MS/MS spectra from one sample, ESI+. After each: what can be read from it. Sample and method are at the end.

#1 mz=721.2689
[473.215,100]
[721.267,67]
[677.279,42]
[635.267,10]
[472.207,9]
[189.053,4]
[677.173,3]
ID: Ion C33H46NaO16+, likely [M+Na]+ of C33H46O16; structure open. Class: Lignan glycosides. (p = 0.98). Retention 5.8 min.
Peaks:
- 721.267 = C33H46NaO16+ precursor
- 677.279 = C32H46NaO14+ (loss of CO2)
- 635.267 = C30H44NaO13+ (loss of C3H2O3)
- 473.215 = C24H34NaO8+
- 189.053 = C9H10NaO3+

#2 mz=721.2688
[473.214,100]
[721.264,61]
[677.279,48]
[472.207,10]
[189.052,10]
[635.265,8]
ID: Ion C33H46NaO16+, likely [M+Na]+ of C33H46O16; structure open. Class: Lignan glycosides. (p = 0.98). Retention 5.8 min.
Peaks:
- 721.264 = C33H46NaO16+ precursor
- 677.279 = C32H46NaO14+ (loss of CO2)
- 473.214 = C24H34NaO8+
- 472.207 = C24H33NaO8+•
- 189.052 = C9H10NaO3+

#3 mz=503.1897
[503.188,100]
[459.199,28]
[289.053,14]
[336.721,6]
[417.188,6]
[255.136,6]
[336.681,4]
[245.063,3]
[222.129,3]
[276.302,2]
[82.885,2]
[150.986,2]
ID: Ion C24H32NaO10+, likely [M+Na]+ of C24H32O10; structure open. (p = 0.94). Retention 5.9 min.
Peaks:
- 503.188 = C24H32NaO10+ precursor
- 459.199 = C23H32NaO8+ (loss of CO2)
- 417.188 = C21H30NaO7+ (loss of C3H2O3)
- 289.053 = C9H14NaO9+
- 255.136 = C15H20NaO2+
- 245.063 = C8H14NaO7+

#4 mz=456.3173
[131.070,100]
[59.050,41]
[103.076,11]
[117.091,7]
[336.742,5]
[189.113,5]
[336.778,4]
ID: Ion C21H46NO9+, likely [M+NH4]+ of C21H42O9; structure open. Class: Organooxygen compounds. (p = 0.99). Retention 6.3 min.
Peaks:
- 189.113 = C9H17O4+
- 131.070 = C6H11O3+
- 117.091 = C6H13O2+
- 103.076 = C5H11O2+
- 59.050 = C3H7O+
Chance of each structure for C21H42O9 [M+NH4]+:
- CC(O)COC(C)COC(C)COC(C)COC(C)COC(C)COC(C)C(=O)O (in silico) 15%
- CC(O)COC(C)COC(C)COC(C)COC(C)COC(C)COCCC(=O)O 5%
- something else 80%

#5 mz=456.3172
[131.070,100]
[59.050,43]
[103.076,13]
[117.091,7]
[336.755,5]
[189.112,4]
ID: Ion C21H46NO9+, likely [M+NH4]+ of C21H42O9; structure open. Class: Organooxygen compounds. (p = 0.99). Retention 6.3 min.
Peaks:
- 131.070 = C6H11O3+
- 117.091 = C6H13O2+
- 103.076 = C5H11O2+
- 59.050 = C3H7O+
Chance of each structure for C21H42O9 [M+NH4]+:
- CC(O)COC(C)COC(C)COC(C)COC(C)COC(C)COC(C)C(=O)O (in silico) 15%
- CC(O)COC(C)COC(C)COC(C)COC(C)COC(C)COCCC(=O)O 5%
- something else 80%

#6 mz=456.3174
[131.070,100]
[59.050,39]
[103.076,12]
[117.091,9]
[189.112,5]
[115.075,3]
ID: Ion C21H46NO9+, likely [M+NH4]+ of C21H42O9; structure open. Class: Organooxygen compounds. (p = 0.99). Retention 6.3 min.
Peaks:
- 189.112 = C9H17O4+
- 131.070 = C6H11O3+
- 117.091 = C6H13O2+
- 103.076 = C5H11O2+
- 59.050 = C3H7O+
Chance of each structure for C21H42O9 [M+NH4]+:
- CC(O)COC(C)COC(C)COC(C)COC(C)COC(C)COC(C)C(=O)O (in silico) 15%
- CC(O)COC(C)COC(C)COC(C)COC(C)COC(C)COCCC(=O)O 5%
- something else 80%

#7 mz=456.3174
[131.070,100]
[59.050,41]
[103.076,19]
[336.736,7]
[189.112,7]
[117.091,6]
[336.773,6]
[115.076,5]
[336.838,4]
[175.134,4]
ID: Ion C21H46NO9+, likely [M+NH4]+ of C21H42O9; structure open. Class: Organooxygen compounds. (p = 0.99). Retention 6.3 min.
Peaks:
- 189.112 = C9H17O4+
- 131.070 = C6H11O3+
- 117.091 = C6H13O2+
- 115.076 = C6H11O2+
- 103.076 = C5H11O2+
- 59.050 = C3H7O+
Chance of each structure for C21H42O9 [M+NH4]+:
- CC(O)COC(C)COC(C)COC(C)COC(C)COC(C)COC(C)C(=O)O (in silico) 15%
- CC(O)COC(C)COC(C)COC(C)COC(C)COC(C)COCCC(=O)O 5%
- something else 80%

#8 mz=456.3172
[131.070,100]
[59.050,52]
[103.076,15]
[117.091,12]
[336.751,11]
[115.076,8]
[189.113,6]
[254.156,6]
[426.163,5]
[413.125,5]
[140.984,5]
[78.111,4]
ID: Ion C21H46NO9+, likely [M+NH4]+ of C21H42O9; structure open. Class: Organooxygen compounds. (p = 0.98). Retention 6.3 min.
Peaks:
- 189.113 = C9H17O4+
- 131.070 = C6H11O3+
- 117.091 = C6H13O2+
- 115.076 = C6H11O2+
- 103.076 = C5H11O2+
- 59.050 = C3H7O+
Chance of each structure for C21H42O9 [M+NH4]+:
- CC(O)COC(C)COC(C)COC(C)COC(C)COC(C)COC(C)C(=O)O (in silico) 15%
- CC(O)COC(C)COC(C)COC(C)COC(C)COC(C)COCCC(=O)O 5%
- something else 80%

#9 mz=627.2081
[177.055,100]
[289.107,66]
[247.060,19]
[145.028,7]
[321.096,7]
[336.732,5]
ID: Composition C32H35O13+; not identified further. (p = 0.97). Retention 6.4 min.
Peaks:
- 321.096 = C16H17O7+
- 289.107 = C16H17O5+
- 247.060 = C13H11O5+
- 177.055 = C10H9O3+
- 145.028 = C9H5O2+

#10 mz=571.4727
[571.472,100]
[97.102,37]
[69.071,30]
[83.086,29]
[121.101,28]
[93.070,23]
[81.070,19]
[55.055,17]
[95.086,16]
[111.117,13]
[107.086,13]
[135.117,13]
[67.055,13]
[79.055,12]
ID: Composition C37H63O4+; not identified further. Class: Glycerolipids. (p = 0.99). Retention 6.4 min.
Peaks:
- 571.472 = C37H63O4+ precursor
- 135.117 = C10H15+
- 121.101 = C9H13+
- 111.117 = C8H15+
- 107.086 = C8H11+
- 97.102 = C7H13+
- 95.086 = C7H11+
- 93.070 = C7H9+
- 83.086 = C6H11+
- 81.070 = C6H9+
- 79.055 = C6H7+
- 69.071 = C5H9+
- 67.055 = C5H7+
- 55.055 = C4H7+

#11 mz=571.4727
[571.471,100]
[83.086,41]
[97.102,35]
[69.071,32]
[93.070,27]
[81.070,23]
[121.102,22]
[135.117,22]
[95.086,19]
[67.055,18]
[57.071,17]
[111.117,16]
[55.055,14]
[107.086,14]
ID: Composition C37H63O4+; not identified further. Class: Glycerolipids. (p = 0.99). Retention 6.4 min.
Peaks:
- 571.471 = C37H63O4+ precursor
- 135.117 = C10H15+
- 121.102 = C9H13+
- 111.117 = C8H15+
- 107.086 = C8H11+
- 97.102 = C7H13+
- 95.086 = C7H11+
- 93.070 = C7H9+
- 83.086 = C6H11+
- 81.070 = C6H9+
- 69.071 = C5H9+
- 67.055 = C5H7+
- 57.071 = C4H9+
- 55.055 = C4H7+

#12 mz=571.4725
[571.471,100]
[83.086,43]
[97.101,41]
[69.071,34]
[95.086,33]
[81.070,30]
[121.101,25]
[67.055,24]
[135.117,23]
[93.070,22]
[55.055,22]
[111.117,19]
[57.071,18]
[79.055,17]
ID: Composition C37H63O4+; not identified further. Class: Glycerolipids. (p = 0.99). Retention 6.6 min.
Peaks:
- 571.471 = C37H63O4+ precursor
- 135.117 = C10H15+
- 121.101 = C9H13+
- 111.117 = C8H15+
- 97.101 = C7H13+
- 95.086 = C7H11+
- 93.070 = C7H9+
- 83.086 = C6H11+
- 81.070 = C6H9+
- 79.055 = C6H7+
- 69.071 = C5H9+
- 67.055 = C5H7+
- 57.071 = C4H9+
- 55.055 = C4H7+

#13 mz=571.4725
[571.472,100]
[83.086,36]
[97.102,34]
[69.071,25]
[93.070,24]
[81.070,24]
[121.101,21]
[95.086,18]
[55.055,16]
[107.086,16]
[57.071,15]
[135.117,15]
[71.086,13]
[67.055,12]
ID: Composition C37H63O4+; not identified further. Class: Glycerolipids. (p = 0.99). Retention 6.6 min.
Peaks:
- 571.472 = C37H63O4+ precursor
- 135.117 = C10H15+
- 121.101 = C9H13+
- 107.086 = C8H11+
- 97.102 = C7H13+
- 95.086 = C7H11+
- 93.070 = C7H9+
- 83.086 = C6H11+
- 81.070 = C6H9+
- 71.086 = C5H11+
- 69.071 = C5H9+
- 67.055 = C5H7+
- 57.071 = C4H9+
- 55.055 = C4H7+

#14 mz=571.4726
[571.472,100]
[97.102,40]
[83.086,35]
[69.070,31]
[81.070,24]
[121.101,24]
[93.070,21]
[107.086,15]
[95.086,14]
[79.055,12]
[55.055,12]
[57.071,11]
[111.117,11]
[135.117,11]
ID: Composition C37H63O4+; not identified further. Class: Glycerolipids. (p = 0.99). Retention 6.6 min.
Peaks:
- 571.472 = C37H63O4+ precursor
- 135.117 = C10H15+
- 121.101 = C9H13+
- 111.117 = C8H15+
- 107.086 = C8H11+
- 97.102 = C7H13+
- 95.086 = C7H11+
- 93.070 = C7H9+
- 83.086 = C6H11+
- 81.070 = C6H9+
- 79.055 = C6H7+
- 69.070 = C5H9+
- 57.071 = C4H9+
- 55.055 = C4H7+

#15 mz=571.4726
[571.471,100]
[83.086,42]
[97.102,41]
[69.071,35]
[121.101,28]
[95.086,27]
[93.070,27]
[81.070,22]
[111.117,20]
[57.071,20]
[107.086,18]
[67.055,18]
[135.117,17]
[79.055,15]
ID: Composition C37H63O4+; not identified further. Class: Glycerolipids. (p = 0.99). Retention 6.7 min.
Peaks:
- 571.471 = C37H63O4+ precursor
- 135.117 = C10H15+
- 121.101 = C9H13+
- 111.117 = C8H15+
- 107.086 = C8H11+
- 97.102 = C7H13+
- 95.086 = C7H11+
- 93.070 = C7H9+
- 83.086 = C6H11+
- 81.070 = C6H9+
- 79.055 = C6H7+
- 69.071 = C5H9+
- 67.055 = C5H7+
- 57.071 = C4H9+

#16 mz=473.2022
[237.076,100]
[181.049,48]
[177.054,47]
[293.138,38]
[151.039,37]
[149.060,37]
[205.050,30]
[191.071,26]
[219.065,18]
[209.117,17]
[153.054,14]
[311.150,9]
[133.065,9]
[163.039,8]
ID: Composition C22H33O11+; not identified further. (p = 0.95). Retention 6.7 min.
Peaks:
- 311.150 = C16H23O6+
- 293.138 = C16H21O5+
- 237.076 = C12H13O5+
- 219.065 = C12H11O4+
- 209.117 = C12H17O3+
- 205.050 = C11H9O4+
- 191.071 = C11H11O3+
- 181.049 = C9H9O4+
- 177.054 = C10H9O3+
- 163.039 = C9H7O3+
- 153.054 = C8H9O3+
- 151.039 = C8H7O3+
- 149.060 = C9H9O2+
- 133.065 = C9H9O+

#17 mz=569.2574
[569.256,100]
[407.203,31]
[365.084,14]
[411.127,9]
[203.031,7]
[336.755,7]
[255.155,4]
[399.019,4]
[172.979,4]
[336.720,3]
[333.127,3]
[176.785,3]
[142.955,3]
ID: No annotation. Retention 6.7 min.

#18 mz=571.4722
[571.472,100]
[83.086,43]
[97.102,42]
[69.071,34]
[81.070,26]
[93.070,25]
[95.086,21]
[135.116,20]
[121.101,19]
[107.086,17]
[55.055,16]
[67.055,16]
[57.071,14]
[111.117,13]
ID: Composition C37H63O4+; not identified further. Class: Glycerolipids. (p = 0.99). Retention 6.7 min.
Peaks:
- 571.472 = C37H63O4+ precursor
- 135.116 = C10H15+
- 121.101 = C9H13+
- 111.117 = C8H15+
- 107.086 = C8H11+
- 97.102 = C7H13+
- 95.086 = C7H11+
- 93.070 = C7H9+
- 83.086 = C6H11+
- 81.070 = C6H9+
- 69.071 = C5H9+
- 67.055 = C5H7+
- 57.071 = C4H9+
- 55.055 = C4H7+

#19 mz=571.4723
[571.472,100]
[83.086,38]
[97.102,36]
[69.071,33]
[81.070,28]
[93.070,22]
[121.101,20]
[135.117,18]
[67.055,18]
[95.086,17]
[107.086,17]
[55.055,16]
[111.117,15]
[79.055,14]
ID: Composition C37H63O4+; not identified further. Class: Glycerolipids. (p = 0.99). Retention 6.7 min.
Peaks:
- 571.472 = C37H63O4+ precursor
- 135.117 = C10H15+
- 121.101 = C9H13+
- 111.117 = C8H15+
- 107.086 = C8H11+
- 97.102 = C7H13+
- 95.086 = C7H11+
- 93.070 = C7H9+
- 83.086 = C6H11+
- 81.070 = C6H9+
- 79.055 = C6H7+
- 69.071 = C5H9+
- 67.055 = C5H7+
- 55.055 = C4H7+

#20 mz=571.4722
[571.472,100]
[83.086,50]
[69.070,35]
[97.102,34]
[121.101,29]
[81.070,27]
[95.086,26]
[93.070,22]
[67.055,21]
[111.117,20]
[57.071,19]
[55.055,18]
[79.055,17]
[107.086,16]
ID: Composition C37H63O4+; not identified further. Class: Glycerolipids. (p = 0.99). Retention 6.7 min.
Peaks:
- 571.472 = C37H63O4+ precursor
- 121.101 = C9H13+
- 111.117 = C8H15+
- 107.086 = C8H11+
- 97.102 = C7H13+
- 95.086 = C7H11+
- 93.070 = C7H9+
- 83.086 = C6H11+
- 81.070 = C6H9+
- 79.055 = C6H7+
- 69.070 = C5H9+
- 67.055 = C5H7+
- 57.071 = C4H9+
- 55.055 = C4H7+

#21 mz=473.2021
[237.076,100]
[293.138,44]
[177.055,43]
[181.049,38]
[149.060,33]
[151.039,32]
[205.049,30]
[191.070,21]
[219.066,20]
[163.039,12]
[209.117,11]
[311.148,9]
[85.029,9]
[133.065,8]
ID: Composition C22H33O11+; not identified further. (p = 0.95). Retention 6.7 min.
Peaks:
- 311.148 = C16H23O6+
- 293.138 = C16H21O5+
- 237.076 = C12H13O5+
- 219.066 = C12H11O4+
- 209.117 = C12H17O3+
- 205.049 = C11H9O4+
- 191.070 = C11H11O3+
- 181.049 = C9H9O4+
- 177.055 = C10H9O3+
- 163.039 = C9H7O3+
- 151.039 = C8H7O3+
- 149.060 = C9H9O2+
- 133.065 = C9H9O+
- 85.029 = C4H5O2+

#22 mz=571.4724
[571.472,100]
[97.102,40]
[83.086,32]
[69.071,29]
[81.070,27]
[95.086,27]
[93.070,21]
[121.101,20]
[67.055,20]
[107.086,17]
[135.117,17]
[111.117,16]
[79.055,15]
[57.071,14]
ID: Composition C37H63O4+; not identified further. Class: Glycerolipids. (p = 0.99). Retention 6.8 min.
Peaks:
- 571.472 = C37H63O4+ precursor
- 135.117 = C10H15+
- 121.101 = C9H13+
- 111.117 = C8H15+
- 107.086 = C8H11+
- 97.102 = C7H13+
- 95.086 = C7H11+
- 93.070 = C7H9+
- 83.086 = C6H11+
- 81.070 = C6H9+
- 79.055 = C6H7+
- 69.071 = C5H9+
- 67.055 = C5H7+
- 57.071 = C4H9+

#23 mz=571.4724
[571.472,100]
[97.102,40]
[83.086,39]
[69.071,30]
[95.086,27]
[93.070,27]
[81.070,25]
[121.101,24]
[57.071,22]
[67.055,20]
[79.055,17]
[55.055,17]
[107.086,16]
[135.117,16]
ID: Composition C37H63O4+; not identified further. Class: Glycerolipids. (p = 0.99). Retention 6.8 min.
Peaks:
- 571.472 = C37H63O4+ precursor
- 135.117 = C10H15+
- 121.101 = C9H13+
- 107.086 = C8H11+
- 97.102 = C7H13+
- 95.086 = C7H11+
- 93.070 = C7H9+
- 83.086 = C6H11+
- 81.070 = C6H9+
- 79.055 = C6H7+
- 69.071 = C5H9+
- 67.055 = C5H7+
- 57.071 = C4H9+
- 55.055 = C4H7+

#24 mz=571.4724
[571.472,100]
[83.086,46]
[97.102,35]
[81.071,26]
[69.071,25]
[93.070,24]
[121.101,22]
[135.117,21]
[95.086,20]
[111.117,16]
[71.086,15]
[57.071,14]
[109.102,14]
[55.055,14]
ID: Composition C37H63O4+; not identified further. Class: Glycerolipids. (p = 0.99). Retention 6.8 min.
Peaks:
- 571.472 = C37H63O4+ precursor
- 135.117 = C10H15+
- 121.101 = C9H13+
- 111.117 = C8H15+
- 109.102 = C8H13+
- 97.102 = C7H13+
- 95.086 = C7H11+
- 93.070 = C7H9+
- 83.086 = C6H11+
- 81.071 = C6H9+
- 71.086 = C5H11+
- 69.071 = C5H9+
- 57.071 = C4H9+
- 55.055 = C4H7+

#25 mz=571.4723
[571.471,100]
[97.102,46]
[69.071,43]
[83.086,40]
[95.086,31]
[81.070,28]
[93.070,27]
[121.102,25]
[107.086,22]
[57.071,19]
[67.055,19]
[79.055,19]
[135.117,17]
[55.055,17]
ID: Composition C37H63O4+; not identified further. Class: Glycerolipids. (p = 0.99). Retention 6.8 min.
Peaks:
- 571.471 = C37H63O4+ precursor
- 135.117 = C10H15+
- 121.102 = C9H13+
- 107.086 = C8H11+
- 97.102 = C7H13+
- 95.086 = C7H11+
- 93.070 = C7H9+
- 83.086 = C6H11+
- 81.070 = C6H9+
- 79.055 = C6H7+
- 69.071 = C5H9+
- 67.055 = C5H7+
- 57.071 = C4H9+
- 55.055 = C4H7+

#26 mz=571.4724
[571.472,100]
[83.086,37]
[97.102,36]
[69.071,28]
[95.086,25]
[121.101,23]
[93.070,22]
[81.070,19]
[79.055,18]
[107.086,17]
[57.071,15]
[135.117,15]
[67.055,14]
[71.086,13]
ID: Composition C37H63O4+; not identified further. Class: Glycerolipids. (p = 0.99). Retention 6.8 min.
Peaks:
- 571.472 = C37H63O4+ precursor
- 135.117 = C10H15+
- 121.101 = C9H13+
- 107.086 = C8H11+
- 97.102 = C7H13+
- 95.086 = C7H11+
- 93.070 = C7H9+
- 83.086 = C6H11+
- 81.070 = C6H9+
- 79.055 = C6H7+
- 71.086 = C5H11+
- 69.071 = C5H9+
- 67.055 = C5H7+
- 57.071 = C4H9+

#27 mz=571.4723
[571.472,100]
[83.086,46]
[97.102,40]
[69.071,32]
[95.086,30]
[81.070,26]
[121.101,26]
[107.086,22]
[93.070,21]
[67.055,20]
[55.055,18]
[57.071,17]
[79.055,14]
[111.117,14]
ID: Composition C37H63O4+; not identified further. Class: Glycerolipids. (p = 0.99). Retention 6.8 min.
Peaks:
- 571.472 = C37H63O4+ precursor
- 121.101 = C9H13+
- 111.117 = C8H15+
- 107.086 = C8H11+
- 97.102 = C7H13+
- 95.086 = C7H11+
- 93.070 = C7H9+
- 83.086 = C6H11+
- 81.070 = C6H9+
- 79.055 = C6H7+
- 69.071 = C5H9+
- 67.055 = C5H7+
- 57.071 = C4H9+
- 55.055 = C4H7+

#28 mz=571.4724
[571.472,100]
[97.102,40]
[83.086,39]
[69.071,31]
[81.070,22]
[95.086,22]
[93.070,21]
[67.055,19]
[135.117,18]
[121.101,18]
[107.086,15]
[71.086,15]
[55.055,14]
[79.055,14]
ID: Composition C37H63O4+; not identified further. Class: Glycerolipids. (p = 0.99). Retention 6.9 min.
Peaks:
- 571.472 = C37H63O4+ precursor
- 135.117 = C10H15+
- 121.101 = C9H13+
- 107.086 = C8H11+
- 97.102 = C7H13+
- 95.086 = C7H11+
- 93.070 = C7H9+
- 83.086 = C6H11+
- 81.070 = C6H9+
- 79.055 = C6H7+
- 71.086 = C5H11+
- 69.071 = C5H9+
- 67.055 = C5H7+
- 55.055 = C4H7+

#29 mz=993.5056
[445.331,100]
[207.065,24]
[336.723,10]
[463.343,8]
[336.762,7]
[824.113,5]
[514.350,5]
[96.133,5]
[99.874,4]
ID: Not annotated. Retention 6.9 min.

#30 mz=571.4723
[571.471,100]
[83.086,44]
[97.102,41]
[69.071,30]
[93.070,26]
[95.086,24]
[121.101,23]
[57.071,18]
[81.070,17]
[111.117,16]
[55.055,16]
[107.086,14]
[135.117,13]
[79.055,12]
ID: Composition C37H63O4+; not identified further. Class: Glycerolipids. (p = 0.99). Retention 6.9 min.
Peaks:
- 571.471 = C37H63O4+ precursor
- 135.117 = C10H15+
- 121.101 = C9H13+
- 111.117 = C8H15+
- 107.086 = C8H11+
- 97.102 = C7H13+
- 95.086 = C7H11+
- 93.070 = C7H9+
- 83.086 = C6H11+
- 81.070 = C6H9+
- 79.055 = C6H7+
- 69.071 = C5H9+
- 57.071 = C4H9+
- 55.055 = C4H7+

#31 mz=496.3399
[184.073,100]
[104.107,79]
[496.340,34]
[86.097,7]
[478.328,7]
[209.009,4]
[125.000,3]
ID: Fragments are those of a lysophosphatidylcholine. Mass fits LPC 16:0, C24H50NO7P, as [M+H]+. Retention 6.9 min.
Peaks:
- 496.340 = C24H51NO7P+ precursor
- 478.328 = C24H49NO6P+ (loss of H2O)
- 184.073 = C5H15NO4P+
- 104.107 = C5H14NO+
- 86.097 = C5H12N+

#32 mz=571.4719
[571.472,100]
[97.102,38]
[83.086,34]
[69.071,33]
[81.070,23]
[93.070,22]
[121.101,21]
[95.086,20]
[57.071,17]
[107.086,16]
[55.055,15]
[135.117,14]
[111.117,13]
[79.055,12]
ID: Composition C37H63O4+; not identified further. Class: Glycerolipids. (p = 0.99). Retention 6.9 min.
Peaks:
- 571.472 = C37H63O4+ precursor
- 135.117 = C10H15+
- 121.101 = C9H13+
- 111.117 = C8H15+
- 107.086 = C8H11+
- 97.102 = C7H13+
- 95.086 = C7H11+
- 93.070 = C7H9+
- 83.086 = C6H11+
- 81.070 = C6H9+
- 79.055 = C6H7+
- 69.071 = C5H9+
- 57.071 = C4H9+
- 55.055 = C4H7+

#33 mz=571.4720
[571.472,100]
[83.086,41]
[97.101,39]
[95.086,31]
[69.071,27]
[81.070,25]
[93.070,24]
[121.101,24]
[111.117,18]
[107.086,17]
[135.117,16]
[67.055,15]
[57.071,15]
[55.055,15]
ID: Composition C37H63O4+; not identified further. Class: Glycerolipids. (p = 0.99). Retention 7.0 min.
Peaks:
- 571.472 = C37H63O4+ precursor
- 135.117 = C10H15+
- 121.101 = C9H13+
- 111.117 = C8H15+
- 107.086 = C8H11+
- 97.101 = C7H13+
- 95.086 = C7H11+
- 93.070 = C7H9+
- 83.086 = C6H11+
- 81.070 = C6H9+
- 69.071 = C5H9+
- 67.055 = C5H7+
- 57.071 = C4H9+
- 55.055 = C4H7+

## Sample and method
Source: Aloe camperi
Mass spectrometer: Orbitrap Fusion
Study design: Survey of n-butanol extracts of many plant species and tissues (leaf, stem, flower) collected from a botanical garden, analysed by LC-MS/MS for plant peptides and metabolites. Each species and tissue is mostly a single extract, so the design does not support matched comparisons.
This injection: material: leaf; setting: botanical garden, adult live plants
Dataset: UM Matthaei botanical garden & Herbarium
Keywords: Plant peptides
